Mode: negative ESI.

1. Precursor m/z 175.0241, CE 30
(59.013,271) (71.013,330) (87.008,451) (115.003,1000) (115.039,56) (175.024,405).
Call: Neutral formula C6H8O6 ([M-H]-); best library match Ascorbic acid, SMILES OC1=C(O)C(C(O)CO)OC1=O. Ambiguous: OCC(O)c1oc(O)c(O)c1O fits too. Compound class: Organoheterocyclic compounds / Dihydrofurans. RT = 7.8 min.
Assigned peaks: 175.024 = C6H7O6- precursor; 115.003 = C4H3O4-; 87.008 = C3H3O3-; 71.013 = C3H3O2-; 59.013 = C2H3O2-

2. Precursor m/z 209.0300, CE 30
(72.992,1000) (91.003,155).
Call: Composition C6H9O8-; not identified further. (p = 0.94). RT = 7.8 min.
Assigned peaks: 91.003 = C2H3O4-; 72.992 = C2HO3-

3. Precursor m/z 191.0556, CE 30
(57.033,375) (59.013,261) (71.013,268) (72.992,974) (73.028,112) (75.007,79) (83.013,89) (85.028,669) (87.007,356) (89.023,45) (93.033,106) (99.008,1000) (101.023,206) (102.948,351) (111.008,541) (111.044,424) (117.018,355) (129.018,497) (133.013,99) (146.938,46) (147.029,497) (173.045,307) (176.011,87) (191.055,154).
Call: Composition C7H11O6-; not identified further. (p = 1.00). RT = 7.8 min.
Assigned peaks: 191.055 = C7H11O6- precursor; 173.045 = C7H9O5-; 147.029 = C5H7O5-; 133.013 = C4H5O5-; 129.018 = C5H5O4-; 117.018 = C4H5O4-; 111.044 = C6H7O2-; 111.008 = C5H3O3-; 101.023 = C4H5O3-; 99.008 = C4H3O3-; 93.033 = C6H5O-; 89.023 = C3H5O3-; 87.007 = C3H3O3-; 85.028 = C4H5O2-; 83.013 = C4H3O2-; 75.007 = C2H3O3-; 73.028 = C3H5O2-; 72.992 = C2HO3-; 71.013 = C3H3O2-; 59.013 = C2H3O2-; 57.033 = C3H5O-

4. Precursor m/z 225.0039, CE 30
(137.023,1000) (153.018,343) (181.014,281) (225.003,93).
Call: C9H5O7-; most likely C9H6O7 as [M-H]-. No structure assigned. (p = 0.99). RT = 7.8 min.
Ranked candidates for C9H6O7 [M-H]-: O=C(O)c1cc(O)c(O)c(=O)cc1C(=O)O (in silico): 0.09; 2,4-dihydroxy-5-oxalobenzoic acid, O=C(O)C(=O)c1cc(C(=O)O)c(O)cc1O: 0.05; 5-hydroxybenzene-1,2,3-tricarboxylic acid, O=C(O)c1cc(O)cc(C(=O)O)c1C(=O)O: 0.03; something else: 0.83
Assigned peaks: 225.003 = C9H5O7- precursor; 181.014 = C8H5O5-; 153.018 = C7H5O4-; 137.023 = C7H5O3-

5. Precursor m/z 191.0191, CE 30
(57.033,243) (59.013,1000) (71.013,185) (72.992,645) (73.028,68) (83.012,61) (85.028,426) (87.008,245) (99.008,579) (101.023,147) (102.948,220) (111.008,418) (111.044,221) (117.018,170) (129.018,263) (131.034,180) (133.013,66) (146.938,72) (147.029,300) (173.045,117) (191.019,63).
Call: Best ion formula, uncertain: C6H7O7-. (p = 0.69). RT = 7.8 min.
Ranked candidates for C6H8O7 [M-H]-: O=CC(O)C(O)C(=O)C(O)C(=O)O (in silico): 0.13; Glucaro-1,4-lactone, O=C1OC(C(O)C(=O)O)C(O)C1O: 0.03; galactaro-1,5-lactone, O=C1OC(C(=O)O)C(O)C(O)C1O: 0.03; something else: 0.81
Assigned peaks: 191.019 = C6H7O7- precursor; 147.029 = C5H7O5-; 133.013 = C4H5O5-; 129.018 = C5H5O4-; 117.018 = C4H5O4-; 111.008 = C5H3O3-; 101.023 = C4H5O3-; 99.008 = C4H3O3-; 87.008 = C3H3O3-; 85.028 = C4H5O2-; 83.012 = C4H3O2-; 73.028 = C3H5O2-; 72.992 = C2HO3-; 71.013 = C3H3O2-; 59.013 = C2H3O2-; 57.033 = C3H5O-

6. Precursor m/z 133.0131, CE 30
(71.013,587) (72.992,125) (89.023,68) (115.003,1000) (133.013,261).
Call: Composition C4H5O5-; not identified further. (p = 0.92). RT = 7.8 min.
Assigned peaks: 133.013 = C4H5O5- precursor; 115.003 = C4H3O4-; 89.023 = C3H5O3-; 72.992 = C2HO3-; 71.013 = C3H3O2-

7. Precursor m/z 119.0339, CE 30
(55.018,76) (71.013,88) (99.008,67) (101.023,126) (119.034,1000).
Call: Composition C4H7O4-; not identified further. (p = 0.92). RT = 7.8 min.
Assigned peaks: 119.034 = C4H7O4- precursor; 101.023 = C4H5O3-; 71.013 = C3H3O2-; 55.018 = C3H3O-

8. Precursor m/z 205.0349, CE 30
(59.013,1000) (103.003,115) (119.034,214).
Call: C7H9O7-; most likely C7H10O7 as [M-H]-. No structure assigned. (p = 0.94). RT = 7.8 min.
Assigned peaks: 119.034 = C4H7O4-; 103.003 = C3H3O4-; 59.013 = C2H3O2-

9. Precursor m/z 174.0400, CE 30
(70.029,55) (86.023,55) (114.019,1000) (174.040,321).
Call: Composition C6H8NO5-; not identified further. (p = 0.99). RT = 7.8 min.
Assigned peaks: 174.040 = C6H8NO5- precursor; 114.019 = C4H4NO3-; 86.023 = C3H4NO2-; 70.029 = C3H4NO-

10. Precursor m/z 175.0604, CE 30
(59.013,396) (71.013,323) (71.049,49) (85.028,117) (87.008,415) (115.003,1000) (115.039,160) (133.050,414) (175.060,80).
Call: Composition C7H11O5-; not identified further. (p = 0.91). RT = 7.9 min.
Assigned peaks: 175.060 = C7H11O5- precursor; 133.050 = C5H9O4-; 115.039 = C5H7O3-; 115.003 = C4H3O4-; 87.008 = C3H3O3-; 85.028 = C4H5O2-; 71.049 = C4H7O-; 71.013 = C3H3O2-; 59.013 = C2H3O2-

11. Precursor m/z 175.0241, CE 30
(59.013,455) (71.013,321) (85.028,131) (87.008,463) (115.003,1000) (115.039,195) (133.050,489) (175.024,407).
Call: Composition C6H7O6-; not identified further. Class: Dihydrofurans. (p = 1.00). RT = 7.9 min.
Assigned peaks: 175.024 = C6H7O6- precursor; 115.003 = C4H3O4-; 87.008 = C3H3O3-; 85.028 = C4H5O2-; 71.013 = C3H3O2-; 59.013 = C2H3O2-

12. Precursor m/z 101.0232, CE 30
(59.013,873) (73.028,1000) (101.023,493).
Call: Composition C4H5O3-; not identified further. (p = 0.91). RT = 7.9 min.
Assigned peaks: 101.023 = C4H5O3- precursor; 73.028 = C3H5O2-; 59.013 = C2H3O2-

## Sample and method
Sample origin: Arabidopsis thaliana
MS platform: Thermo Q Exactive HF hybrid Orbitrap
Method: HILIC amide, negative mode
Material: plant tissue
Title: Arabidopsis Nit1 knockout metabolomics
Accession: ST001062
